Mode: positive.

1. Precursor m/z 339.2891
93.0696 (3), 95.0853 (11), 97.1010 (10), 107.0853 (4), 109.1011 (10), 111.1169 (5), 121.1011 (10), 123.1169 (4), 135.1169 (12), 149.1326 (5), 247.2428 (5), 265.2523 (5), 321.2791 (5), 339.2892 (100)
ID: Ion formula C21H39O3+; adduct and structure open. Estimated probability 1.00. tR 19.7 min.
Peak formulas, by exact mass: 339.2892 C21H39O3+ (precursor) | 321.2791 C21H37O2+ loss of H2O | 265.2523 C18H33O+ loss of C3H6O2 | 247.2428 C18H31+ loss of C3H8O3 | 149.1326 C11H17+ loss of C10H22O3 | 135.1169 C10H15+ | 123.1169 C9H15+ | 121.1011 C9H13+ | 111.1169 C8H15+ | 109.1011 C8H13+ | 107.0853 C8H11+ | 97.1010 C7H13+ | 95.0853 C7H11+ | 93.0696 C7H9+

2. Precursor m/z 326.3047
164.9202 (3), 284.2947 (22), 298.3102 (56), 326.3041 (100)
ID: Ion formula C20H40NO2+; adduct and structure open. Estimated probability 1.00. tR 18.4 min.
Peak formulas, by exact mass: 326.3041 C20H40NO2+ (precursor) | 298.3102 C19H40NO+ loss of CO | 284.2947 C18H38NO+ loss of C2H2O

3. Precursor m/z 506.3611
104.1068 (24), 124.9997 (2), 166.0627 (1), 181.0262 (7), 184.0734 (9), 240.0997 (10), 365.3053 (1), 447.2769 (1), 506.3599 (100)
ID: Lipid LPC O-18:2 (C26H52NO6P, [M+H]+); chains and positions are not fixed. Estimated probability 0.92. tR 21.6 min.
Peak formulas, by exact mass: 506.3599 C26H53NO6P+ (precursor) | 365.3053 C23H41O3+ loss of C3H12NO3P | 240.0997 C8H19NO5P+ | 184.0734 C5H15NO4P+ | 181.0262 C5H10O5P+ | 124.9997 C2H6O4P+ | 104.1068 C5H14NO+

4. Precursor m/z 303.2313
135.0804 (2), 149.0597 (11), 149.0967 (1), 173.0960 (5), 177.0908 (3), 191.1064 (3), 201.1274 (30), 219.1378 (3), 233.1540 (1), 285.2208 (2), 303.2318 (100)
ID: Ion formula C20H31O2+; adduct and structure open. Estimated probability 0.99. tR 23.3 min.
Peak formulas, by exact mass: 303.2318 C20H31O2+ (precursor) | 285.2208 C20H29O+ loss of H2O | 219.1378 C14H19O2+ loss of C6H12 | 201.1274 C14H17O+ loss of C6H14O | 191.1064 C12H15O2+ loss of C8H16 | 177.0908 C11H13O2+ loss of C9H18 | 173.0960 C12H13O+ loss of C8H18O | 149.0597 C9H9O2+ loss of C11H22 | 135.0804 C9H11O+ loss of C11H20O

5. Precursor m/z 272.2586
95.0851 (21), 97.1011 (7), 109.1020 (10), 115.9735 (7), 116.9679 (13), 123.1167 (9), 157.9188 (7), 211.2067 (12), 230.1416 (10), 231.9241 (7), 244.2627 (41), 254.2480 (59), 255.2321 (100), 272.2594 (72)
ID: C16H34NO2+; most likely C16H33NO2 as [M+H]+. No structure assigned. Class: Organonitrogen compounds. Estimated probability 0.95. tR 17.9 min.
Possible structures for C16H33NO2 [M+H]+ (probability): 0.17 Myristoyl Ethanolamide, CCCCCCCCCCCCCC(=O)NCCO | 0.83 none of these
Peak formulas, by exact mass: 272.2594 C16H34NO2+ (precursor) | 255.2321 C16H31O2+ loss of NH3 | 254.2480 C16H32NO+ loss of H2O | 244.2627 C15H34NO+ loss of CO | 123.1167 C9H15+ loss of C7H19NO2 | 109.1020 C8H13+ loss of C8H21NO2 | 97.1011 C7H13+ loss of C9H21NO2 | 95.0851 C7H11+ loss of C9H23NO2

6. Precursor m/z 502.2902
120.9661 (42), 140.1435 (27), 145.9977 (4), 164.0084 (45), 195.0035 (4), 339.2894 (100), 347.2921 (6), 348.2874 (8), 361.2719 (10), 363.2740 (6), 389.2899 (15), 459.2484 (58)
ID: C23H46NNaO7P+; most likely C23H46NO7P as [M+Na]+. No structure assigned. Class: Glycerophospholipids. Estimated probability 0.97. tR 19.8 min.
Peak formulas, by exact mass: 459.2484 C21H41NaO7P+ loss of C2H5N | 361.2719 C21H38NaO3+ loss of C2H8NO4P | 348.2874 C20H39NNaO2+ loss of C3H7O5P | 347.2921 C21H40NaO2+ loss of C2H6NO5P | 339.2894 C21H39O3+ loss of C2H7NNaO4P | 164.0084 C2H8NNaO4P+ | 140.1435 C9H18N+

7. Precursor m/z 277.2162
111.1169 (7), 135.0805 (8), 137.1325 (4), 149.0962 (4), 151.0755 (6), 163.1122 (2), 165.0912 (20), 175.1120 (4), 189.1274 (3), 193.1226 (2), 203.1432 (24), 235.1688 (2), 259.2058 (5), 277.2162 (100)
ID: Ion formula C18H29O2+; adduct and structure open. Estimated probability 1.00. tR 21.2 min.
Peak formulas, by exact mass: 277.2162 C18H29O2+ (precursor) | 259.2058 C18H27O+ loss of H2O | 235.1688 C15H23O2+ loss of C3H6 | 203.1432 C14H19O+ loss of C4H10O | 193.1226 C12H17O2+ loss of C6H12 | 189.1274 C13H17O+ loss of C5H12O | 175.1120 C12H15O+ loss of C6H14O | 165.0912 C10H13O2+ loss of C8H16 | 163.1122 C11H15O+ loss of C7H14O | 151.0755 C9H11O2+ loss of C9H18 | 149.0962 C10H13O+ loss of C8H16O | 137.1325 C10H17+ loss of C8H12O2 | 135.0805 C9H11O+ loss of C9H18O | 111.1169 C8H15+ loss of C10H14O2

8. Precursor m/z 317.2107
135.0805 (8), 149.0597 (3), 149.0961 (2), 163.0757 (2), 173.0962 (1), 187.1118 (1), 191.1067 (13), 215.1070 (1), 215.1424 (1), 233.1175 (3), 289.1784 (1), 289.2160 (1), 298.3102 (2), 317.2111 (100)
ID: Ion formula C20H29O3+; adduct and structure open. Estimated probability 0.99. tR 19.7 min.
Peak formulas, by exact mass: 317.2111 C20H29O3+ (precursor) | 289.2160 C19H29O2+ loss of CO | 289.1784 C18H25O3+ loss of C2H4 | 233.1175 C14H17O3+ loss of C6H12 | 215.1424 C15H19O+ loss of C5H10O2 | 215.1070 C14H15O2+ loss of C6H14O | 191.1067 C12H15O2+ loss of C8H14O | 187.1118 C13H15O+ loss of C7H14O2 | 173.0962 C12H13O+ loss of C8H16O2 | 163.0757 C10H11O2+ loss of C10H18O | 149.0961 C10H13O+ loss of C10H16O2 | 149.0597 C9H9O2+ loss of C11H20O | 135.0805 C9H11O+ loss of C11H18O2

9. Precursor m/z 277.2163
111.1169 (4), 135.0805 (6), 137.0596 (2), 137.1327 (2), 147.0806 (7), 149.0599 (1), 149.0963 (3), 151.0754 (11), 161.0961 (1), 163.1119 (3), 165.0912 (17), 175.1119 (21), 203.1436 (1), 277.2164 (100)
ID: Ion formula C18H29O2+; adduct and structure open. Estimated probability 1.00. tR 22.4 min.
Peak formulas, by exact mass: 277.2164 C18H29O2+ (precursor) | 203.1436 C14H19O+ loss of C4H10O | 175.1119 C12H15O+ loss of C6H14O | 165.0912 C10H13O2+ loss of C8H16 | 163.1119 C11H15O+ loss of C7H14O | 161.0961 C11H13O+ loss of C7H16O | 151.0754 C9H11O2+ loss of C9H18 | 149.0963 C10H13O+ loss of C8H16O | 149.0599 C9H9O2+ loss of C9H20 | 147.0806 C10H11O+ loss of C8H18O | 137.1327 C10H17+ loss of C8H12O2 | 137.0596 C8H9O2+ loss of C10H20 | 135.0805 C9H11O+ loss of C9H18O | 111.1169 C8H15+ loss of C10H14O2

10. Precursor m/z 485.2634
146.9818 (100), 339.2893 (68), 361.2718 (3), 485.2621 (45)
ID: C23H43NaO7P+; most likely C23H43O7P as [M+Na]+. No structure assigned. Class: Glycerophospholipids. Estimated probability 0.95. tR 18.9 min.
Possible structures for C23H43O7P [M+Na]+ (probability): 0.17 CCCCCCCCC=CCCCCCCCC(=O)OCC(O)COP1(=O)OCCO1 (in silico) | 0.03 C=COP(=O)(O)OCC(O)COC(=O)CCCCCCCC=CCCCCCCCC (in silico) | 0.80 none of these
Peak formulas, by exact mass: 485.2621 C23H43NaO7P+ (precursor) | 339.2893 C21H39O3+ loss of C2H4NaO4P | 146.9818 C2H5NaO4P+

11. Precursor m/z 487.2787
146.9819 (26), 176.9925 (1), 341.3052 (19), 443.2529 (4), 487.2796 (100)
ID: C23H45NaO7P+; most likely C23H45O7P as [M+Na]+. No structure assigned. Class: Glycerophospholipids. Estimated probability 0.90. tR 23.7 min.
Possible structures for C23H45O7P [M+Na]+ (probability): 0.19 CCCCCCCCCCCCCCCCCC(=O)OCC(O)COP1(=O)OCCO1 (in silico) | 0.81 none of these
Peak formulas, by exact mass: 487.2796 C23H45NaO7P+ (precursor) | 443.2529 C21H41NaO6P+ loss of C2H4O | 341.3052 C21H41O3+ loss of C2H4NaO4P | 146.9819 C2H5NaO4P+

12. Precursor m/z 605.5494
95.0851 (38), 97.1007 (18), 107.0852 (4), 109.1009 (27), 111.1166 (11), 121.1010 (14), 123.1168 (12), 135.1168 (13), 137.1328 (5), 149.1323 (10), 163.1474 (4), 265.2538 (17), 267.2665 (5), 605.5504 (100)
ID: C39H73O4+; most likely C39H74O5 as [M+H-H2O]+. No structure assigned. Class: Glycerolipids. Estimated probability 0.91. tR 17.4 min.
Peak formulas, by exact mass: 605.5504 C39H73O4+ (precursor) | 163.1474 C12H19+ | 149.1323 C11H17+ | 137.1328 C10H17+ | 135.1168 C10H15+ | 123.1168 C9H15+ | 121.1010 C9H13+ | 111.1166 C8H15+ | 109.1009 C8H13+ | 107.0852 C8H11+ | 97.1007 C7H13+ | 95.0851 C7H11+

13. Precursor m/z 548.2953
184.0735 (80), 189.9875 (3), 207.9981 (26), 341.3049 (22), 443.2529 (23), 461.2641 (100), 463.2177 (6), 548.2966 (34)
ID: Lipid LPS 18:0 (C24H48NO9P, [M+Na]+); chains and positions are not fixed. Estimated probability 0.91. tR 20.0 min.
Peak formulas, by exact mass: 548.2966 C24H48NNaO9P+ (precursor) | 443.2529 C21H41NaO6P+ loss of C3H7NO3 | 341.3049 C21H41O3+ | 207.9981 C3H8NNaO6P+

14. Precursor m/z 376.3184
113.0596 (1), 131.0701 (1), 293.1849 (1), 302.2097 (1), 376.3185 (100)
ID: Ion formula C22H43NNaO2+; adduct and structure open. Another ion of the same compound would help confirm this. Estimated probability 0.94. tR 24.1 min.
Peak formulas, by exact mass: 376.3185 C22H43NNaO2+ (precursor) | 113.0596 C6H9O2+

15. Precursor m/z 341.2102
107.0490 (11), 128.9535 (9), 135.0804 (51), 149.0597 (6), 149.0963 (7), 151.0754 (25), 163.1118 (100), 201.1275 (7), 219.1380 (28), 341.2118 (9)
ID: Ion formula C22H29O3+; adduct and structure open. Estimated probability 1.00. tR 17.4 min.
Peak formulas, by exact mass: 341.2118 C22H29O3+ (precursor) | 219.1380 C14H19O2+ loss of C8H10O | 201.1275 C14H17O+ loss of C8H12O2 | 163.1118 C11H15O+ loss of C11H14O2 | 151.0754 C9H11O2+ loss of C13H18O | 149.0963 C10H13O+ loss of C12H16O2 | 149.0597 C9H9O2+ loss of C13H20O | 135.0804 C9H11O+ | 107.0490 C7H7O+

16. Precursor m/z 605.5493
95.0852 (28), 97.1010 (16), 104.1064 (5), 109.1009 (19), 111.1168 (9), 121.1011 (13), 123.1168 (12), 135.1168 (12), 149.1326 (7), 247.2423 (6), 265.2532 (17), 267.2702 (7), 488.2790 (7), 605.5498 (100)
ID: C39H73O4+; most likely C39H74O5 as [M+H-H2O]+. No structure assigned. Estimated probability 0.91. tR 23.4 min.
Peak formulas, by exact mass: 605.5498 C39H73O4+ (precursor) | 265.2532 C18H33O+ | 247.2423 C18H31+ | 149.1326 C11H17+ | 135.1168 C10H15+ | 123.1168 C9H15+ | 121.1011 C9H13+ | 111.1168 C8H15+ | 109.1009 C8H13+ | 97.1010 C7H13+ | 95.0852 C7H11+

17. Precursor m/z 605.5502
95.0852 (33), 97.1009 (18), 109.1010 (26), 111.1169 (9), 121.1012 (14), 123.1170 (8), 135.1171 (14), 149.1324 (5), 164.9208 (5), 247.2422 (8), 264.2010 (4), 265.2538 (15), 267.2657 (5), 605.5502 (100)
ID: Ion formula C39H73O4+; adduct and structure open. Class: Glycerolipids. Estimated probability 1.00. tR 18.5 min.
Peak formulas, by exact mass: 605.5502 C39H73O4+ (precursor) | 247.2422 C18H31+ | 149.1324 C11H17+ | 135.1171 C10H15+ | 123.1170 C9H15+ | 121.1012 C9H13+ | 111.1169 C8H15+ | 109.1010 C8H13+ | 97.1009 C7H13+ | 95.0852 C7H11+

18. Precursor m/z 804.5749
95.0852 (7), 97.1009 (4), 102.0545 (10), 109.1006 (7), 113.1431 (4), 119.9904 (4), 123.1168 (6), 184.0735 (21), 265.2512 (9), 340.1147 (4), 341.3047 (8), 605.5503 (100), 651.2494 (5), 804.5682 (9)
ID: C43H83NO10P+; most likely C43H82NO10P as [M+H]+. No structure assigned. Class: Glycerophospholipids. Estimated probability 0.97. tR 22.6 min.
Possible structures for C43H82NO10P [M+H]+ (probability): 0.30 CCCCCCCCC=CCCCCCCCC(=O)OC(COC(=O)CCCCCCCCCCCCCCCCC)COP(=O)(O)OCCNCC(=O)O | 0.11 PT(18:0/18:1(9Z)), CCCCCCCCC=CCCCCCCCC(=O)OC(COC(=O)CCCCCCCCCCCCCCCCC)COP(=O)(O)OC(C)C(N)C(=O)O | 0.03 CCCCCCCCC=CCCCCCCCC(=O)OC(COC(=O)CCCCCCCCCCCCCCCCC)COP(=O)(O)OCC(NC)C(=O)O | 0.56 none of these
Peak formulas, by exact mass: 804.5682 C43H83NO10P+ (precursor) | 605.5503 C39H73O4+ loss of C4H10NO6P | 341.3047 C21H41O3+ | 340.1147 C12H23NO8P+ | 184.0735 C5H15NO4P+ | 123.1168 C9H15+ | 109.1006 C8H13+ | 102.0545 C4H8NO2+ | 97.1009 C7H13+ | 95.0852 C7H11+

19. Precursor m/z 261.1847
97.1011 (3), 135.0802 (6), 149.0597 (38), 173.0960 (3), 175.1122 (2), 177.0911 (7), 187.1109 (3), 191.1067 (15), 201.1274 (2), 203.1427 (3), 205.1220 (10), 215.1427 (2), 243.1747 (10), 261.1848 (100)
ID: C17H25O2+; most likely C17H24O2 as [M+H]+. No structure assigned. Estimated probability 0.83. tR 17.4 min.
Peak formulas, by exact mass: 261.1848 C17H25O2+ (precursor) | 243.1747 C17H23O+ loss of H2O | 215.1427 C15H19O+ loss of C2H6O | 205.1220 C13H17O2+ loss of C4H8 | 203.1427 C14H19O+ loss of C3H6O | 201.1274 C14H17O+ loss of C3H8O | 191.1067 C12H15O2+ loss of C5H10 | 187.1109 C13H15O+ loss of C4H10O | 177.0911 C11H13O2+ loss of C6H12 | 175.1122 C12H15O+ loss of C5H10O | 173.0960 C12H13O+ loss of C5H12O | 149.0597 C9H9O2+ loss of C8H16 | 135.0802 C9H11O+ loss of C8H14O | 97.1011 C7H13+ loss of C10H12O2

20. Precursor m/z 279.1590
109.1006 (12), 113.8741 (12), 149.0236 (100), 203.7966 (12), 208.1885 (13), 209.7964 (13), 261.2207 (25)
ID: C16H23O4+; most likely C16H22O4 as [M+H]+. No structure assigned. Class: Benzene and substituted derivatives. Estimated probability 0.95. tR 23.1 min.
Possible structures for C16H22O4 [M+H]+ (probability): 0.31 Dibutyl phthalate, CCCCOC(=O)c1ccccc1C(=O)OCCCC | 0.05 Diisobutyl phthalate, CC(C)COC(=O)c1ccccc1C(=O)OCC(C)C | 0.04 Octyl hydrogen phthalate, CCCCCCCCOC(=O)c1ccccc1C(=O)O | 0.03 2-Methyl butyl propyl phthalate, CCCOC(=O)c1ccccc1C(=O)OCC(C)CC | 0.57 none of these
Peak formulas, by exact mass: 149.0236 C8H5O3+ loss of C8H18O | 109.1006 C8H13+ loss of C8H10O4

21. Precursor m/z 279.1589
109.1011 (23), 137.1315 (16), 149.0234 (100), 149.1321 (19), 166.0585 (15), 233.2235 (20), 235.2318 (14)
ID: C16H23O4+; most likely C16H22O4 as [M+H]+. No structure assigned. Estimated probability 0.95. tR 21.0 min.
Possible structures for C16H22O4 [M+H]+ (probability): 0.30 Dibutyl phthalate, CCCCOC(=O)c1ccccc1C(=O)OCCCC | 0.70 none of these
Peak formulas, by exact mass: 149.1321 C11H17+ loss of C5H6O4 | 149.0234 C8H5O3+ loss of C8H18O | 137.1315 C10H17+ loss of C6H6O4 | 109.1011 C8H13+ loss of C8H10O4

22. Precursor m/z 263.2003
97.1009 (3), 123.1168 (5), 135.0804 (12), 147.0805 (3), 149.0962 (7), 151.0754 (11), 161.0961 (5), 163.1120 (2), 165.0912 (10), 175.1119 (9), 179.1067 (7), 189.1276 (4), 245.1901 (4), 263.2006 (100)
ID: Ion formula C17H27O2+; adduct and structure open. Estimated probability 0.99. tR 19.9 min.
Peak formulas, by exact mass: 263.2006 C17H27O2+ (precursor) | 245.1901 C17H25O+ loss of H2O | 189.1276 C13H17O+ loss of C4H10O | 179.1067 C11H15O2+ loss of C6H12 | 175.1119 C12H15O+ loss of C5H12O | 165.0912 C10H13O2+ loss of C7H14 | 163.1120 C11H15O+ loss of C6H12O | 161.0961 C11H13O+ loss of C6H14O | 151.0754 C9H11O2+ loss of C8H16 | 149.0962 C10H13O+ loss of C7H14O | 147.0805 C10H11O+ loss of C7H16O | 135.0804 C9H11O+ loss of C8H16O | 123.1168 C9H15+ loss of C8H12O2 | 97.1009 C7H13+ loss of C10H14O2

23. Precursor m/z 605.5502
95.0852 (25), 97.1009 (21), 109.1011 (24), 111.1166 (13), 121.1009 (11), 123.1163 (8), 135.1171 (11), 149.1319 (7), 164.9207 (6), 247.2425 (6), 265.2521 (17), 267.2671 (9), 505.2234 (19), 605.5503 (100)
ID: C39H73O4+; most likely C39H74O5 as [M+H-H2O]+. No structure assigned. Class: Glycerolipids. Estimated probability 0.97. tR 20.4 min.
Peak formulas, by exact mass: 605.5503 C39H73O4+ (precursor) | 267.2671 C18H35O+ | 265.2521 C18H33O+ | 247.2425 C18H31+ | 149.1319 C11H17+ | 135.1171 C10H15+ | 123.1163 C9H15+ | 121.1009 C9H13+ | 111.1166 C8H15+ | 109.1011 C8H13+ | 97.1009 C7H13+ | 95.0852 C7H11+

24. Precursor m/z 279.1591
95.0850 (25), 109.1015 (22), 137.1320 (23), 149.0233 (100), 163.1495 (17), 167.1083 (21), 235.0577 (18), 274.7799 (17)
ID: C16H23O4+; most likely C16H22O4 as [M+H]+. No structure assigned. Class: Benzene and substituted derivatives. Estimated probability 0.95. tR 22.0 min.
Possible structures for C16H22O4 [M+H]+ (probability): 0.30 Dibutyl phthalate, CCCCOC(=O)c1ccccc1C(=O)OCCCC | 0.70 none of these
Peak formulas, by exact mass: 149.0233 C8H5O3+ loss of C8H18O | 137.1320 C10H17+ loss of C6H6O4 | 109.1015 C8H13+ loss of C8H10O4 | 95.0850 C7H11+ loss of C9H12O4

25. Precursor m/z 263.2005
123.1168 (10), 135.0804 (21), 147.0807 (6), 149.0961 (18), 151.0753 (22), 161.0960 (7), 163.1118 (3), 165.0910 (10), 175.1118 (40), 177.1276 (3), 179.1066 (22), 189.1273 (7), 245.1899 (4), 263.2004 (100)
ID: Ion formula C17H27O2+; adduct and structure open. Estimated probability 0.99. tR 18.9 min.
Peak formulas, by exact mass: 263.2004 C17H27O2+ (precursor) | 245.1899 C17H25O+ loss of H2O | 189.1273 C13H17O+ loss of C4H10O | 179.1066 C11H15O2+ loss of C6H12 | 177.1276 C12H17O+ loss of C5H10O | 175.1118 C12H15O+ loss of C5H12O | 165.0910 C10H13O2+ loss of C7H14 | 163.1118 C11H15O+ loss of C6H12O | 161.0960 C11H13O+ loss of C6H14O | 151.0753 C9H11O2+ loss of C8H16 | 149.0961 C10H13O+ loss of C7H14O | 147.0807 C10H11O+ loss of C7H16O | 135.0804 C9H11O+ loss of C8H16O | 123.1168 C9H15+ loss of C8H12O2

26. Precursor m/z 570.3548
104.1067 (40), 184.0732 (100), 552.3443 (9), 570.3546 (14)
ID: Lipid: LPC 22:5 (C30H52NO7P, [M+H]+). tR 17.3 min.
Peak formulas, by exact mass: 570.3546 C30H53NO7P+ (precursor) | 552.3443 C30H51NO6P+ loss of H2O | 184.0732 C5H15NO4P+ | 104.1067 C5H14NO+

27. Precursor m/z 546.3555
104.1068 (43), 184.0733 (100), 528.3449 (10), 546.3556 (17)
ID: LPC 20:3, C28H52NO7P, [M+H]+; lysophosphatidylcholine by its class-specific fragments. tR 18.3 min.
Peak formulas, by exact mass: 546.3556 C28H53NO7P+ (precursor) | 528.3449 C28H51NO6P+ loss of H2O | 184.0733 C5H15NO4P+ | 104.1068 C5H14NO+

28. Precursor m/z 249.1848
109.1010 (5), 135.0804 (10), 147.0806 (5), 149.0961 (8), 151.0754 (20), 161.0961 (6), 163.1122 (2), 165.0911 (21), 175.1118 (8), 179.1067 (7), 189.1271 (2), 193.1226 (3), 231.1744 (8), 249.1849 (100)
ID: C16H25O2+; most likely C16H24O2 as [M+H]+. No structure assigned. Estimated probability 0.95. tR 17.1 min.
Peak formulas, by exact mass: 249.1849 C16H25O2+ (precursor) | 231.1744 C16H23O+ loss of H2O | 193.1226 C12H17O2+ loss of C4H8 | 189.1271 C13H17O+ loss of C3H8O | 179.1067 C11H15O2+ loss of C5H10 | 175.1118 C12H15O+ loss of C4H10O | 165.0911 C10H13O2+ loss of C6H12 | 163.1122 C11H15O+ loss of C5H10O | 161.0961 C11H13O+ loss of C5H12O | 151.0754 C9H11O2+ loss of C7H14 | 149.0961 C10H13O+ loss of C6H12O | 147.0806 C10H11O+ loss of C6H14O | 135.0804 C9H11O+ loss of C7H14O | 109.1010 C8H13+ loss of C8H12O2

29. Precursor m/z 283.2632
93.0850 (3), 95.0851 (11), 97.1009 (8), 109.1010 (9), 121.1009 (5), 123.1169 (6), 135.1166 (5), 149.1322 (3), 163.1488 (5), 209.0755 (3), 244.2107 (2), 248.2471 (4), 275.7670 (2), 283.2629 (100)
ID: Ion formula C18H35O2+; adduct and structure open. Estimated probability 0.92. tR 23.1 min.
Possible structures for C18H34O2 [M+H]+ (probability): 0.10 11E-Hexadecenyl acetate, CCCCC=CCCCCCCCCCCOC(C)=O | 0.07 9E-hexadecenyl acetate, CCCCCCC=CCCCCCCCCOC(C)=O | 0.06 10Z-Hexadecenyl acetate, CCCCCC=CCCCCCCCCCOC(C)=O | 0.77 none of these
Peak formulas, by exact mass: 283.2629 C18H35O2+ (precursor) | 149.1322 C11H17+ loss of C7H18O2 | 135.1166 C10H15+ loss of C8H20O2 | 123.1169 C9H15+ loss of C9H20O2 | 121.1009 C9H13+ loss of C9H22O2 | 109.1010 C8H13+ loss of C10H22O2 | 97.1009 C7H13+ loss of C11H22O2 | 95.0851 C7H11+ loss of C11H24O2

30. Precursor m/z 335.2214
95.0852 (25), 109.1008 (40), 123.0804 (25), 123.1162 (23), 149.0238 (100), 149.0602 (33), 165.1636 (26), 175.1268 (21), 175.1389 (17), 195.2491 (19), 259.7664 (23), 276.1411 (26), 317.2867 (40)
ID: Ion formula C20H31O4+; adduct and structure open. Class: Benzene and substituted derivatives. Estimated probability 0.96. tR 22.5 min.
Peak formulas, by exact mass: 165.1636 C12H21+ loss of C8H10O4 | 149.0602 C9H9O2+ loss of C11H22O2 | 149.0238 C8H5O3+ loss of C12H26O | 123.1162 C9H15+ | 123.0804 C8H11O+ | 109.1008 C8H13+ | 95.0852 C7H11+

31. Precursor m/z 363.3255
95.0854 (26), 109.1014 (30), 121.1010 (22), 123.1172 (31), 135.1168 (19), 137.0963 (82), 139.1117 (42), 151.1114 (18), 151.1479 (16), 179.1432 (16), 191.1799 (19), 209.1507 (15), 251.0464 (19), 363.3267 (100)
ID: Ion formula probably C24H43O2+. Estimated probability 0.81. tR 20.4 min.
Peak formulas, by exact mass: 363.3267 C24H43O2+ (precursor) | 191.1799 C14H23+ loss of C10H20O2 | 179.1432 C12H19O+ loss of C12H24O | 151.1479 C11H19+ | 151.1114 C10H15O+ | 139.1117 C9H15O+ | 137.0963 C9H13O+ | 135.1168 C10H15+ | 123.1172 C9H15+ | 121.1010 C9H13+ | 109.1014 C8H13+ | 95.0854 C7H11+

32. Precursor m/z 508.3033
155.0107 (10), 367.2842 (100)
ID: Ion formula C24H47NO8P+; adduct and structure open. Class: Glycerophospholipids. Estimated probability 1.00. tR 20.4 min.
Peak formulas, by exact mass: 367.2842 C22H39O4+ loss of C2H8NO4P | 155.0107 C3H8O5P+

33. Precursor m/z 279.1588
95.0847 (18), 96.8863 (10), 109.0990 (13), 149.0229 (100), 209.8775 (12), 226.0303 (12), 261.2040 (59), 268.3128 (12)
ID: C16H23O4+; most likely C16H22O4 as [M+H]+. No structure assigned. Class: Benzene and substituted derivatives. Estimated probability 0.95. tR 17.2 min.
Possible structures for C16H22O4 [M+H]+ (probability): 0.30 Dibutyl phthalate, CCCCOC(=O)c1ccccc1C(=O)OCCCC | 0.03 Octyl hydrogen phthalate, CCCCCCCCOC(=O)c1ccccc1C(=O)O | 0.03 Diisobutyl phthalate, CC(C)COC(=O)c1ccccc1C(=O)OCC(C)C | 0.64 none of these
Peak formulas, by exact mass: 149.0229 C8H5O3+ loss of C8H18O | 95.0847 C7H11+ loss of C9H12O4

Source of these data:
Organism or sample type: Homo sapiens
MS platform: LTQ Orbitrap Velos
Method: lipidomics, positive mode
Time: 0 hours
Material: Calu-3 2B4 cells
Treatment: MERS-CoV delta4b mutant infection
Dataset: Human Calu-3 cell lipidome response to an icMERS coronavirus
